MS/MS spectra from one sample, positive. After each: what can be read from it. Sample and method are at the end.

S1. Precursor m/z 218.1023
- Intense (33-100%): 126.055 [C6H8NO2+ (loss of C3H8O3)] / 138.055 [C7H8NO2+ (loss of C2H8O3)]
- Moderate (8-33%): 84.044 [C4H6NO+] / 96.044 [C5H6NO+] / 98.060 [C5H8NO+] / 140.070 [C7H10NO2+ (loss of C2H6O3)] / 144.065 [C6H10NO3+ (loss of C3H6O2)] / 158.081 [C7H12NO3+ (loss of C2H4O2)] / 168.065 [C8H10NO3+ (loss of CH6O2)] / 218.102 [C9H16NO5+ (precursor)]
- Faint (0-8%): 60.044 [C2H6NO+] / 67.054 / 68.049 / 69.033 [C4H5O+] / 70.065 / 72.044 / 80.049 / 81.033 [C5H5O+] / 83.049 / 85.028 / 85.064 / 86.060 / 97.028 [C5H5O2+] / 99.044 / 108.044 / 109.028 [C6H5O2+] / 110.060 / 111.044 [C6H7O2+] / 112.075 / 114.055 / 127.075 / 128.070 / 140.034 / 141.054 / 182.081 [C9H12NO3+ (loss of 2 H2O)] / 200.091 [C9H14NO4+ (loss of H2O)]
Which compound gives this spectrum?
The ion is C9H16NO5+. Possibly formed in the source. RT 45 s.

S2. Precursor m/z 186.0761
- Intense (33-100%): 60.044 [C2H6NO+] / 83.049 [C5H7O+] / 84.044 [C4H6NO+] / 85.028 [C4H5O2+] / 110.060 [C6H8NO+ (loss of C2H4O3)] / 111.044 [C6H7O2+ (loss of C2H5NO2)] / 126.055 [C6H8NO2+ (loss of C2H4O2)] / 128.070 [C6H10NO2+ (loss of C2H2O2)]
- Moderate (8-33%): 55.054 [C4H7+] / 56.049 [C3H6N+] / 69.033 [C4H5O+] / 72.044 [C3H6NO+] / 82.065 [C5H8N+] / 86.060 [C4H8NO+] / 98.060 [C5H8NO+ (loss of C3H4O3)] / 100.075 [C5H10NO+ (loss of C3H2O3)] / 112.999 / 129.054 [C6H9O3+ (loss of C2H3NO)] / 146.081 / 152.070 / 170.081
- Faint (0-8%): 57.033 [C3H5O+] / 58.065 [C3H8N+] / 68.049 [C4H6N+] / 70.065 [C4H8N+] / 88.039 / 96.044 [C5H6NO+ (loss of C3H6O3)] / 97.028 / 112.075 / 114.003 / 114.055 [C5H8NO2+ (loss of C3H4O2)] / 124.075 / 140.070 / 142.086 / 160.075 / 164.997
Which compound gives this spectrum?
The ion is C8H12NO4+. Possibly formed in the source. RT 46 s.

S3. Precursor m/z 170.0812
- Intense (33-100%): 82.065 [C5H8N+ (loss of C3H4O3)] / 83.049 [C5H7O+ (loss of C3H5NO2)] / 84.044 [C4H6NO+ (loss of C4H6O2)] / 110.060 [C6H8NO+ (loss of C2H4O2)] / 111.044 [C6H7O2+ (loss of C2H5NO)] / 128.070 [C6H10NO2+ (loss of C2H2O)]
- Moderate (8-33%): 55.054 [C4H7+] / 60.044 [C2H6NO+] / 86.060 [C4H8NO+ (loss of C4H4O2)] / 96.044 [C5H6NO+ (loss of C3H6O2)] / 98.060 [C5H8NO+ (loss of C3H4O2)] / 100.075 [C5H10NO+ (loss of C3H2O2)] / 106.028 [C6H4NO+ (loss of C2H8O2)] / 124.075 [C7H10NO+ (loss of CH2O2)] / 126.055 [C6H8NO2+ (loss of C2H4O)] / 142.050 [C6H8NO3+ (loss of C2H4)] / 152.070 [C8H10NO2+ (loss of H2O)] / 170.081 [C8H12NO3+ (precursor)]
- Faint (0-8%): 55.018 / 55.934 / 56.049 [C3H6N+] / 58.065 [C3H8N+] / 65.038 / 67.054 [C5H7+] / 68.049 [C4H6N+] / 69.033 [C4H5O+] / 72.044 / 80.049 / 84.080 [C5H10N+ (loss of C3H2O3)] / 92.049 [C6H6N+ (loss of C2H6O3)] / 93.057 / 96.081 / 114.971 / 124.039 [C6H6NO2+ (loss of C2H6O)] / 138.055 / 155.058
Annotation?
The ion is C8H12NO3+. RT 47 s.

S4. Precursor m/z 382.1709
- Intense (33-100%): 126.055 [C6H8NO2+] / 138.055 [C7H8NO2+] / 144.065 [C6H10NO3+] / 186.076 [C8H12NO4+] / 204.087 [C8H14NO5+]
- Moderate (8-33%): 84.044 [C4H6NO+] / 98.060 [C5H8NO+] / 168.065 [C8H10NO3+]
- Faint (0-8%): 81.033 / 83.049 [C5H7O+] / 85.028 / 96.044 [C5H6NO+] / 97.028 [C5H5O2+] / 108.044 / 110.060 / 111.044 [C6H7O2+] / 127.039 [C6H7O3+] / 128.070 / 129.055 / 164.920 / 170.081 [C8H12NO3+] / 182.081 / 188.092 / 200.092 / 210.076 / 218.103 [C9H16NO5+] / 254.102 / 270.097 [C12H16NO6+] / 281.016 / 290.124 / 296.113 / 332.134 [C14H22NO8+ (loss of CH6O2)] / 341.039 / 350.144 / 364.115 / 364.141
What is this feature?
C15H28NO10+; most likely C15H27NO10 as [M+H]+. No structure assigned. Likely class: Organooxygen compounds. RT 46 s.

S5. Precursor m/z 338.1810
- Intense (33-100%): 74.060 [C3H8NO+] / 75.044 [C3H7O2+] / 93.054 [C3H9O3+] / 98.060 [C5H8NO+] / 99.044 [C5H7O2+] / 118.086 [C5H12NO2+] / 126.055 [C6H8NO2+] / 127.039 [C6H7O3+] / 130.086 [C6H12NO2+] / 160.097 [C7H14NO3+] / 174.112 [C8H16NO3+] / 192.997 / 292.116 / 306.154 [C13H24NO7+ (loss of CH4O)]
- Moderate (8-33%): 60.044 [C2H6NO+] / 84.044 [C4H6NO+] / 85.028 [C4H5O2+] / 87.044 [C4H7O2+] / 97.028 [C5H5O2+] / 102.055 [C4H8NO2+] / 109.028 [C6H5O2+] / 110.060 [C6H8NO+] / 116.070 [C5H10NO2+] / 121.028 [C7H5O2+] / 129.054 [C6H9O3+] / 139.039 [C7H7O3+] / 142.086 [C7H12NO2+] / 144.102 [C7H14NO2+] / 146.081 [C6H12NO3+] / 166.050 [C8H8NO3+] / 181.049 [C9H9O4+] / 186.076 / 259.129 / 302.124 / 320.133 / 320.169 [C14H26NO7+ (loss of H2O)]
What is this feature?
The ion is C14H28NO8+. RT 45 s.

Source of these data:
Instrument: Orbitrap Fusion Lumos
Preparation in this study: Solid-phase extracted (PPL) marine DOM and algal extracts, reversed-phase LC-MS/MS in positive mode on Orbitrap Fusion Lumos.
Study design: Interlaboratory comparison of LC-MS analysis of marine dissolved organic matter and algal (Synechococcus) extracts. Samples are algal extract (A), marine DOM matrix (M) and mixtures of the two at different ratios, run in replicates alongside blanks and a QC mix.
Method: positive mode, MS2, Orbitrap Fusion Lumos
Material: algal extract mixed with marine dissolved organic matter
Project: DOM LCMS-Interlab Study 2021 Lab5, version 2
